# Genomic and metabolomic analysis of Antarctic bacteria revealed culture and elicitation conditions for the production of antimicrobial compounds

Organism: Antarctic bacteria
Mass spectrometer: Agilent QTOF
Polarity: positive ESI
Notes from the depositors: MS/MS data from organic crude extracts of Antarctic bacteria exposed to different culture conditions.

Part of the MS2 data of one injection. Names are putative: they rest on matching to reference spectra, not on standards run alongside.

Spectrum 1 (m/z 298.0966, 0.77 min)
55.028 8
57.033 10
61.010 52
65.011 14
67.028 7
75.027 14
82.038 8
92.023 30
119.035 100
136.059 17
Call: C11H15N5O3S, [M+H]+: 5'-methylthioadenosine or an isomer (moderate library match). CSCC1OC(n2cnc3c(N)ncnc32)C(O)C1O. (5-deoxyribonucleosides).
Annotated peaks: 55.028 = C2H3N2+ | 61.010 = C2H5S+ | 67.028 = C3H3N2+ | 75.027 = C3H7S+ | 92.023 = C4H2N3+ | 119.035 = C5H3N4+

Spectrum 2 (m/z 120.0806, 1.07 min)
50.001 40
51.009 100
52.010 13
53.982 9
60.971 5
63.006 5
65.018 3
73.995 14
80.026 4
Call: The ion is C8H10N+.
Annotated peaks: 50.001 = C3N+ (C5H10 lost)

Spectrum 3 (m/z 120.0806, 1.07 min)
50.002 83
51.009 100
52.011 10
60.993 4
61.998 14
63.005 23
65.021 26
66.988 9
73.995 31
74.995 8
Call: The ion is C8H10N+.
Annotated peaks: 50.002 = C3N+ (C5H10 lost)

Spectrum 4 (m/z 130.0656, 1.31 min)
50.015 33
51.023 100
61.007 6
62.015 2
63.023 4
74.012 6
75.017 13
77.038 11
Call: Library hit: Quinoline; C9H7N; [M+H]+; c12ccccc1cccn2. Class: Quinolines and derivatives.
Annotated peaks: 51.023 = C4H3+ (C5H5N lost) | 63.023 = C5H3+ (C4H5N lost) | 77.038 = C6H5+ phenyl

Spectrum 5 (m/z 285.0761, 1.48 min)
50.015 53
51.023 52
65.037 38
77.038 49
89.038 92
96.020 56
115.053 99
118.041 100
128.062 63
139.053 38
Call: Ion C16H13O5+, likely [M+H]+ of C16H12O5; structure open.
Chance of each structure for C16H12O5 [M+H]+: Glycitein, COc1cc2c(=O)c(-c3ccc(O)cc3)coc2cc1O, p=27% | other, p=73%
Annotated peaks: 51.023 = C4H3+ | 65.037 = C5H5+ | 77.038 = C6H5+ | 89.038 = C7H5+ | 115.053 = C9H7+ | 139.053 = C11H7+

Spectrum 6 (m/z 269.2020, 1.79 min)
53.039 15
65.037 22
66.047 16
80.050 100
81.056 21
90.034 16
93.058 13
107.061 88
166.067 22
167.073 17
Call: [M+H]+ of C18H24N2. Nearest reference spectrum 6PPD, CC(C)CC(C)Nc1ccc(Nc2ccccc2)cc1; the fit is partial, so an isomer is as likely.
Annotated peaks: 53.039 = C4H5+ | 65.037 = C5H5+ | 80.050 = C5H6N+ | 107.061 = C6H7N2+

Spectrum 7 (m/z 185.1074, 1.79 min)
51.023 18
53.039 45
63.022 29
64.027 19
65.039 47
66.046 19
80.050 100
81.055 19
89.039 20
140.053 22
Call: Ion C12H13N2+, likely [M+H]+ of C12H12N2; structure open.
Annotated peaks: 51.023 = C4H3+ | 53.039 = C4H5+ | 63.022 = C5H3+ | 65.039 = C5H5+ | 80.050 = C5H6N+ | 89.039 = C7H5+ (C5H8N2 lost)

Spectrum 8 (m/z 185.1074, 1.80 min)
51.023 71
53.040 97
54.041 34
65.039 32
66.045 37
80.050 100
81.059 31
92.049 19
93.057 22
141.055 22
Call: Ion C12H13N2+, likely [M+H]+ of C12H12N2; structure open.
Annotated peaks: 51.023 = C4H3+ | 53.040 = C4H5+ | 65.039 = C5H5+ | 80.050 = C5H6N+ | 92.049 = C6H6N+ (C6H7N lost)

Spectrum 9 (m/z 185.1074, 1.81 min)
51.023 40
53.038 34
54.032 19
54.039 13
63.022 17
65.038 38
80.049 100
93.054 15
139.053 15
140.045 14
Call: Ion C12H13N2+, likely [M+H]+ of C12H12N2; structure open.
Annotated peaks: 51.023 = C4H3+ | 53.038 = C4H5+ | 54.032 = C3H4N+ | 63.022 = C5H3+ | 65.038 = C5H5+ | 80.049 = C5H6N+ | 139.053 = C11H7+ (CH6N2 lost)

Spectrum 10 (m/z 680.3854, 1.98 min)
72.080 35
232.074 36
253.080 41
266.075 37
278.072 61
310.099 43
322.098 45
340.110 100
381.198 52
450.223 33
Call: Best formula C40H47F2N7O as [M+H]+; not identified further.
Annotated peaks: 72.080 = C4H10N+ | 266.075 = C17H10F2N+ | 322.098 = C21H12N3O+

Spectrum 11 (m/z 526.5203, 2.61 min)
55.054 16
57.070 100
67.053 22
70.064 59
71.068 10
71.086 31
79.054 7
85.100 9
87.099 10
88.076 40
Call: The ion is C33H68NO3+.
Annotated peaks: 55.054 = C4H7+ | 57.070 = C4H9+ | 67.053 = C5H7+ | 71.086 = C5H11+ | 79.054 = C6H7+ | 85.100 = C6H13+

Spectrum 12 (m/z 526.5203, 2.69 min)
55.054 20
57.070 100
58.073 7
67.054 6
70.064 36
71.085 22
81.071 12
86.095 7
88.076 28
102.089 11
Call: The ion is C33H68NO3+.
Annotated peaks: 55.054 = C4H7+ | 57.070 = C4H9+ | 67.054 = C5H7+ | 71.085 = C5H11+

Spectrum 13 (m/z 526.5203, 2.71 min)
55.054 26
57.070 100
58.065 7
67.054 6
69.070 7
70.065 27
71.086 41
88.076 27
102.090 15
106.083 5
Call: The ion is C33H68NO3+.
Annotated peaks: 55.054 = C4H7+ | 57.070 = C4H9+ | 67.054 = C5H7+ | 69.070 = C5H9+ | 71.086 = C5H11+

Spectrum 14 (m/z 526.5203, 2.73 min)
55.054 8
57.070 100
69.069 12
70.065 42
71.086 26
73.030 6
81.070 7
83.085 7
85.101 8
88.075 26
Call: The ion is C33H68NO3+.
Annotated peaks: 55.054 = C4H7+ | 57.070 = C4H9+ | 69.069 = C5H9+ | 71.086 = C5H11+ | 81.070 = C6H9+ | 83.085 = C6H11+ | 85.101 = C6H13+

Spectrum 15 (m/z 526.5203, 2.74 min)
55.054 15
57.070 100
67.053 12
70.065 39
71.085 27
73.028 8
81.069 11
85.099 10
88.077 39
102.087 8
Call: The ion is C33H68NO3+.
Annotated peaks: 55.054 = C4H7+ | 57.070 = C4H9+ | 67.053 = C5H7+ | 71.085 = C5H11+ | 73.028 = C3H5O2+ | 81.069 = C6H9+ | 85.099 = C6H13+

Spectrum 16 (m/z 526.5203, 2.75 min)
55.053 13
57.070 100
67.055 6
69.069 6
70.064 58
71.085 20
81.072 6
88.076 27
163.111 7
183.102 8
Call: The ion is C33H68NO3+.
Annotated peaks: 55.053 = C4H7+ | 57.070 = C4H9+ | 67.055 = C5H7+ | 69.069 = C5H9+ | 71.085 = C5H11+ | 163.111 = C11H15O+

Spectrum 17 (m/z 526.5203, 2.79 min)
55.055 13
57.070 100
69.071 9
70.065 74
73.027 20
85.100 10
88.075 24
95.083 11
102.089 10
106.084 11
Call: The ion is C33H68NO3+.
Annotated peaks: 55.055 = C4H7+ | 57.070 = C4H9+ | 69.071 = C5H9+ | 73.027 = C3H5O2+ | 85.100 = C6H13+

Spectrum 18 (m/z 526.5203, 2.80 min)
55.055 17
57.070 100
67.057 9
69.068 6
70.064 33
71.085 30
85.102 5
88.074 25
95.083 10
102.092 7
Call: The ion is C33H68NO3+.
Annotated peaks: 55.055 = C4H7+ | 57.070 = C4H9+ | 71.085 = C5H11+ | 85.102 = C6H13+

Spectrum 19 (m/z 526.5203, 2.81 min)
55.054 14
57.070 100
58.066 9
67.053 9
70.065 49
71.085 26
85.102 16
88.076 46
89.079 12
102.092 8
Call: The ion is C33H68NO3+.
Annotated peaks: 55.054 = C4H7+ | 57.070 = C4H9+ | 67.053 = C5H7+ | 71.085 = C5H11+ | 85.102 = C6H13+

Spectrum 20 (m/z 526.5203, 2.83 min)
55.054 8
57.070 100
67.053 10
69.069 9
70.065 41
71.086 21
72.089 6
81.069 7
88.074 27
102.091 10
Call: The ion is C33H68NO3+.
Annotated peaks: 55.054 = C4H7+ | 57.070 = C4H9+ | 67.053 = C5H7+ | 69.069 = C5H9+ | 71.086 = C5H11+ | 81.069 = C6H9+

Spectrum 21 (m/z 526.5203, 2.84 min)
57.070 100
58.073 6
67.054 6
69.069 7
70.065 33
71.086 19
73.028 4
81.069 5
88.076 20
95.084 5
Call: The ion is C33H68NO3+.
Annotated peaks: 57.070 = C4H9+ | 67.054 = C5H7+ | 69.069 = C5H9+ | 71.086 = C5H11+ | 73.028 = C3H5O2+ | 81.069 = C6H9+ | 95.084 = C7H11+

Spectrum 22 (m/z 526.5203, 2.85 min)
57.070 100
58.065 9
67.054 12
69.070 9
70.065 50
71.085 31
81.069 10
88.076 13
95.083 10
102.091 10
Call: The ion is C33H68NO3+.
Annotated peaks: 57.070 = C4H9+ | 67.054 = C5H7+ | 69.070 = C5H9+ | 71.085 = C5H11+ | 81.069 = C6H9+

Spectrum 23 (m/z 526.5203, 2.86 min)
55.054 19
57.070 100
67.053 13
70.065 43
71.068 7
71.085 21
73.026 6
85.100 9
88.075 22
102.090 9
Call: The ion is C33H68NO3+.
Annotated peaks: 55.054 = C4H7+ | 57.070 = C4H9+ | 67.053 = C5H7+ | 71.085 = C5H11+ | 85.100 = C6H13+

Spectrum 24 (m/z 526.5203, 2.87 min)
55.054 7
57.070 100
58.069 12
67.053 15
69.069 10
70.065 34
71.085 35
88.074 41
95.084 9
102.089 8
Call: The ion is C33H68NO3+.
Annotated peaks: 55.054 = C4H7+ | 57.070 = C4H9+ | 67.053 = C5H7+ | 69.069 = C5H9+ | 71.085 = C5H11+ | 95.084 = C7H11+

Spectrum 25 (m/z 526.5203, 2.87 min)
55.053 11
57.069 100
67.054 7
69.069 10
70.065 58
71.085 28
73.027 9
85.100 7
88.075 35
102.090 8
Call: The ion is C33H68NO3+.
Annotated peaks: 55.053 = C4H7+ | 57.069 = C4H9+ | 67.054 = C5H7+ | 69.069 = C5H9+ | 71.085 = C5H11+ | 73.027 = C3H5O2+ | 85.100 = C6H13+

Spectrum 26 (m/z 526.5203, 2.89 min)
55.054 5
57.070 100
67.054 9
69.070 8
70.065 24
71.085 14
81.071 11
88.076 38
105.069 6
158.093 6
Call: The ion is C33H68NO3+.
Annotated peaks: 55.054 = C4H7+ | 57.070 = C4H9+ | 67.054 = C5H7+ | 69.070 = C5H9+ | 71.085 = C5H11+ | 81.071 = C6H9+ | 105.069 = C8H9+

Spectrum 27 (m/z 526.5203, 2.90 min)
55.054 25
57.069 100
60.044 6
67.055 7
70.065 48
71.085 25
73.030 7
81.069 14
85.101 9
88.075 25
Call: The ion is C33H68NO3+.
Annotated peaks: 55.054 = C4H7+ | 57.069 = C4H9+ | 67.055 = C5H7+ | 71.085 = C5H11+ | 73.030 = C3H5O2+ | 81.069 = C6H9+ | 85.101 = C6H13+

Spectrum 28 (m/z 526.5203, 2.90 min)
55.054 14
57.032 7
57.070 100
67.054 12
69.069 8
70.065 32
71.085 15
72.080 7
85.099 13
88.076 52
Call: The ion is C33H68NO3+.
Annotated peaks: 55.054 = C4H7+ | 57.032 = C3H5O+ | 57.070 = C4H9+ | 67.054 = C5H7+ | 69.069 = C5H9+ | 71.085 = C5H11+ | 85.099 = C6H13+

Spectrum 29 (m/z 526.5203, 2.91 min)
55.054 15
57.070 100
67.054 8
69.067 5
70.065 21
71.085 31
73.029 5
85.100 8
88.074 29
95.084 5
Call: The ion is C33H68NO3+.
Annotated peaks: 55.054 = C4H7+ | 57.070 = C4H9+ | 67.054 = C5H7+ | 71.085 = C5H11+ | 73.029 = C3H5O2+ | 85.100 = C6H13+ | 95.084 = C7H11+

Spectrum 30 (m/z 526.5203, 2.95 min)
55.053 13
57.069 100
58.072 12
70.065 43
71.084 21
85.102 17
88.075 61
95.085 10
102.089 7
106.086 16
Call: The ion is C33H68NO3+.
Annotated peaks: 55.053 = C4H7+ | 57.069 = C4H9+ | 71.084 = C5H11+ | 85.102 = C6H13+ | 95.085 = C7H11+
